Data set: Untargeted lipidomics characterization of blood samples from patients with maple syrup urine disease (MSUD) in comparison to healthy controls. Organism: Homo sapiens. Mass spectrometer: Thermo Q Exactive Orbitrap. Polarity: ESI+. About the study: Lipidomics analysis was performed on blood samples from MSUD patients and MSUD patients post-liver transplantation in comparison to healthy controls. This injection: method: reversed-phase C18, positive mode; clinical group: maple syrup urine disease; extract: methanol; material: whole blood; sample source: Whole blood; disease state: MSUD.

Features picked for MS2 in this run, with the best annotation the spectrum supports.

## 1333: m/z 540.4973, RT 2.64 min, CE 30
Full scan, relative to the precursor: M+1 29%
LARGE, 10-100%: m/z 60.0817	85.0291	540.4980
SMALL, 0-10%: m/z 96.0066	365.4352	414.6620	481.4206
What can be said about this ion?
Fragment formulas: 85.0291 C4H5O2+, 60.0817 C3H10N+. Composition C33H66NO4+; not identified further.

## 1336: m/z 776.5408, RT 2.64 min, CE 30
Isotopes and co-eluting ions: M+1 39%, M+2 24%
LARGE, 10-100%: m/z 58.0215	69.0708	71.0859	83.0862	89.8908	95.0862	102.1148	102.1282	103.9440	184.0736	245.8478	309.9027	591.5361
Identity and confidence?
Main product ions: 591.5361 C38H71O4+, 83.0862 C6H11+, 71.0859 C5H11+. PS 35:1, C41H78NO10P, [M+H]+; phosphatidylserine by its class-specific fragments.

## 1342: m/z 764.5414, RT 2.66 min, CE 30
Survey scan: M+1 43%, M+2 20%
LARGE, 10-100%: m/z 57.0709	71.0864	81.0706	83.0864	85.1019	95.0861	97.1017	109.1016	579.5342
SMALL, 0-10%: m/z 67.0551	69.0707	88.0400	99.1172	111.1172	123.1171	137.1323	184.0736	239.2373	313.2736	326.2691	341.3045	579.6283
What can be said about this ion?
Fragments: 579.5342 C37H71O4+, 95.0861 C7H11+, 85.1019 C6H13+, 81.0706 C6H9+, 71.0864 C5H11+, 57.0709 C4H9+. [M+H]+ of PS 34:0, C40H78NO10P (rule-based lipid annotation). Sum composition; the individual chains are not resolved.

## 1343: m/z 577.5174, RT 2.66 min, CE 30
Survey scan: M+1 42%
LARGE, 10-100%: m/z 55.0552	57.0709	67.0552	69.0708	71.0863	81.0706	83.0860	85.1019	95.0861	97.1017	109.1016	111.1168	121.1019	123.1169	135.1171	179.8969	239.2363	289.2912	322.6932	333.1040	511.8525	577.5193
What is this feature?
Main product ions: 95.0861 C7H11+, 57.0709 C4H9+. Composition C37H69O4+; not identified further. Class: Glycerolipids.

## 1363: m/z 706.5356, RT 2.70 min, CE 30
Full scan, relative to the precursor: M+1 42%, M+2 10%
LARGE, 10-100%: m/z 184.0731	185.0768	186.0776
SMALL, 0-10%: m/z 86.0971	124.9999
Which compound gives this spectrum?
Fragments: 184.0731 C5H15NO4P+, 86.0971 C5H12N+. Fragments are those of a phosphatidylcholine. Mass fits PC 30:0, C38H76NO8P, as [M+H]+. Sum composition; the individual chains are not resolved.

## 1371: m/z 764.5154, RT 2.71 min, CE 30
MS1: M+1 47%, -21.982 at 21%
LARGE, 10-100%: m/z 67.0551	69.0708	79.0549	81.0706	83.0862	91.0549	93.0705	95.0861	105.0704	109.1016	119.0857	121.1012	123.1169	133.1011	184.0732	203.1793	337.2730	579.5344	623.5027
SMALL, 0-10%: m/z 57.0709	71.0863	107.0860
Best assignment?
Main product ions: 184.0732 C5H15NO4P+, 119.0857 C9H11+, 95.0861 C7H11+, 91.0549 C7H7+, 81.0706 C6H9+, 67.0551 C5H7+. Composition C43H75NO8P+; not identified further. Class: Glycerophospholipids.

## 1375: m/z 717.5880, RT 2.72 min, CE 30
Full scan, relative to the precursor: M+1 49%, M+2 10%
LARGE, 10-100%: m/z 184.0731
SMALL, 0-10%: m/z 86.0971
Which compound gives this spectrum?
sphingomyelin; SM 35:1;O2; C40H81N2O6P; [M+H]+.

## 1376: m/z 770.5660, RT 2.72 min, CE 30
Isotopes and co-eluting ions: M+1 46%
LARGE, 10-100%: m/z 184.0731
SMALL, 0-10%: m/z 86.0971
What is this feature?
Composition C43H81NO8P+; not identified further. Class: Glycerophospholipids.

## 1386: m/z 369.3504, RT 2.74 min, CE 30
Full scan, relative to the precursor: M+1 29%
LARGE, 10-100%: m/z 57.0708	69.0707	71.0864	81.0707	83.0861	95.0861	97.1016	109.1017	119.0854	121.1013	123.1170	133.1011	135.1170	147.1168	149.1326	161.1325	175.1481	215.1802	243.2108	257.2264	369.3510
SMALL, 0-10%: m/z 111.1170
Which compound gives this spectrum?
Fragment formulas: 161.1325 C12H17+, 147.1168 C11H15+, 135.1170 C10H15+, 109.1017 C8H13+, 95.0861 C7H11+, 81.0707 C6H9+. Composition C27H45+; not identified further. Class: Steroids and steroid derivatives.

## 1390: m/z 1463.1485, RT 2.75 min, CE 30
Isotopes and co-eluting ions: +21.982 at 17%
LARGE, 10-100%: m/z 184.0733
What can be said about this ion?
No confident match or formula.

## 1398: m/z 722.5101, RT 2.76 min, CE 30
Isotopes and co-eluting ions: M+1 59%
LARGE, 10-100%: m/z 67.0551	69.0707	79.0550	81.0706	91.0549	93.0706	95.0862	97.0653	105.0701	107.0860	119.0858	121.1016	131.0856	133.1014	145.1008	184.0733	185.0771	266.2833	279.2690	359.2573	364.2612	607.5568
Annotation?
Fragment formulas: 364.2612 C18H39NO4P+, 184.0733 C5H15NO4P+, 95.0862 C7H11+, 81.0706 C6H9+. Composition C41H73NO7P+; not identified further. Class: Glycerophospholipids.

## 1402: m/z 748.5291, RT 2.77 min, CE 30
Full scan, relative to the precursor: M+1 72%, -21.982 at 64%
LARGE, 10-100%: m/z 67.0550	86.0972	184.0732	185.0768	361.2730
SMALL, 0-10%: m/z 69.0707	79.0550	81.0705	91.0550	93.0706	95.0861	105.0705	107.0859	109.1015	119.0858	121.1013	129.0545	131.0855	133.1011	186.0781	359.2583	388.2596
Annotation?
Fragment formulas: 184.0732 C5H15NO4P+, 67.0550 C5H7+. Composition C43H75NO7P+; not identified further. Class: Glycerophospholipids.

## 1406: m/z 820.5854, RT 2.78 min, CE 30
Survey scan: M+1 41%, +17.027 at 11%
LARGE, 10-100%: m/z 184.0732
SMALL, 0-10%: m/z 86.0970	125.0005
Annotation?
Fragments: 184.0732 C5H15NO4P+, 125.0005 C2H6O4P+, 86.0970 C5H12N+. Composition C47H83NO8P+; not identified further. Class: Glycerophospholipids.

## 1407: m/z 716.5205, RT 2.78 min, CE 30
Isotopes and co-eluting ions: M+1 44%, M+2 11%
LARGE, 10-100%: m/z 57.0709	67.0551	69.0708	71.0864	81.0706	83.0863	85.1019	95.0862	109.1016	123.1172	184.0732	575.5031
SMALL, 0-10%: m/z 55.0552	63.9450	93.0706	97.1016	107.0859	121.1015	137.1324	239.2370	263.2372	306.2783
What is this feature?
Fragment formulas: 575.5031 C37H67O4+, 95.0862 C7H11+, 81.0706 C6H9+. Composition C39H75NO8P+; not identified further. Class: Glycerophospholipids.

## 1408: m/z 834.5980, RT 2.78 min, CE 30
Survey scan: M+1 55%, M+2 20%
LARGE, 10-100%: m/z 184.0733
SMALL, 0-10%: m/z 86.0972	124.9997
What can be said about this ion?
Fragments: 184.0733 C5H15NO4P+, 86.0972 C5H12N+. [M+H]+ of PC 40:6, C48H84NO8P.

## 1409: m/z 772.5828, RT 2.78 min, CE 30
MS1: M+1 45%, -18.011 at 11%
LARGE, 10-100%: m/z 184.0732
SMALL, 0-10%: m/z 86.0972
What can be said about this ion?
Fragments: 184.0732 C5H15NO4P+, 86.0972 C5H12N+. Likely formula C43H82NO8P ([M+H]+, ion C43H83NO8P+). Class: Glycerophospholipids.

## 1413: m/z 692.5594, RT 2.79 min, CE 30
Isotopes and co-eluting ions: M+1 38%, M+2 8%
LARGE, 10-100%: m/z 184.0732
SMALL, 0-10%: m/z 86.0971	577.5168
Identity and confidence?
Fragments: 184.0732 C5H15NO4P+, 86.0971 C5H12N+. ether phosphatidylcholine; PC O-30:0; C38H78NO7P; [M+H]+.

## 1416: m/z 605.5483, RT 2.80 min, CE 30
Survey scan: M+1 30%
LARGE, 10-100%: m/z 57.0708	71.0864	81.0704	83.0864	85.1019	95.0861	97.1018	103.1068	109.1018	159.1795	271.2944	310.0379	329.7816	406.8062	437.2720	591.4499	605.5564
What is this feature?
Fragments: 109.1018 C8H13+, 97.1018 C7H13+, 95.0861 C7H11+, 83.0864 C6H11+, 81.0704 C6H9+, 57.0708 C4H9+. Composition C39H73O4+; not identified further. Class: Glycerolipids.

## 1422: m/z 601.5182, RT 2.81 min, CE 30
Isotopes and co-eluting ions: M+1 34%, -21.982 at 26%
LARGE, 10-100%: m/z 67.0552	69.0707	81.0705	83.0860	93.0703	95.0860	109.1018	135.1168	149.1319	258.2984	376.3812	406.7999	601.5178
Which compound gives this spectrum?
Fragments: 109.1018 C8H13+, 95.0860 C7H11+, 81.0705 C6H9+. Best ion formula, uncertain: C39H69O4+.

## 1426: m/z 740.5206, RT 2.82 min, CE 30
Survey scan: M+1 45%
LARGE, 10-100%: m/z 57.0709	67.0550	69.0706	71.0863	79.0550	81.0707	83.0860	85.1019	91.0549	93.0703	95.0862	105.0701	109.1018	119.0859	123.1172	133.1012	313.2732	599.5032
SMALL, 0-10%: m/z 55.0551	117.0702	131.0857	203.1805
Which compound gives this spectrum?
Main product ions: 599.5032 C39H67O4+, 95.0862 C7H11+, 57.0709 C4H9+. Lipid: PE 36:4 (C41H74NO8P, [M+H]+). Only the total of carbons and double bonds is known.

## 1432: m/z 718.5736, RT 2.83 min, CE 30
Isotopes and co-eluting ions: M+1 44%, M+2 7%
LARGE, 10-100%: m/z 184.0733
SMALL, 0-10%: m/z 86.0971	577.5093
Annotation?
Fragment formulas: 184.0733 C5H15NO4P+, 86.0971 C5H12N+. Level 3: PC O-32:1 | C40H80NO7P | [M+H]+.

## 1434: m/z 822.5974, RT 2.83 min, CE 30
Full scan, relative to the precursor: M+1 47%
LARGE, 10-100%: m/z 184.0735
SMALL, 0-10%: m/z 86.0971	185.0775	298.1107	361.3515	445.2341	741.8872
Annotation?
Assigned ions: 184.0735 C5H15NO4P+, 86.0971 C5H12N+. Composition C47H85NO8P+; not identified further. Class: Glycerophospholipids.

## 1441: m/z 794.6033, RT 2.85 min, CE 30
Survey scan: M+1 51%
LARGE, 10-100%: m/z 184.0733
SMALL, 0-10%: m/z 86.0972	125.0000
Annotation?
Assigned ions: 184.0733 C5H15NO4P+, 86.0972 C5H12N+. ether phosphatidylcholine; PC O-38:5; C46H84NO7P; [M+H]+.

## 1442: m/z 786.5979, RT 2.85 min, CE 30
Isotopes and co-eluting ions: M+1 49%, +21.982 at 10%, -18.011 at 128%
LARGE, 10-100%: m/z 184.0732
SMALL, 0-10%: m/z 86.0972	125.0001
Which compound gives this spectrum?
Fragment formulas: 184.0732 C5H15NO4P+, 86.0972 C5H12N+. Composition C44H85NO8P+; not identified further. Class: Glycerophospholipids.

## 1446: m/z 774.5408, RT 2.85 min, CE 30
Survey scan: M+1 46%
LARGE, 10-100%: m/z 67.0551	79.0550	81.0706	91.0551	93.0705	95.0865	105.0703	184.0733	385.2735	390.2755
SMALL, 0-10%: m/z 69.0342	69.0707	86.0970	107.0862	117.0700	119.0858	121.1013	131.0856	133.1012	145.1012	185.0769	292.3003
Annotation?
Composition C45H77NO7P+; not identified further. Class: Glycerophospholipids.
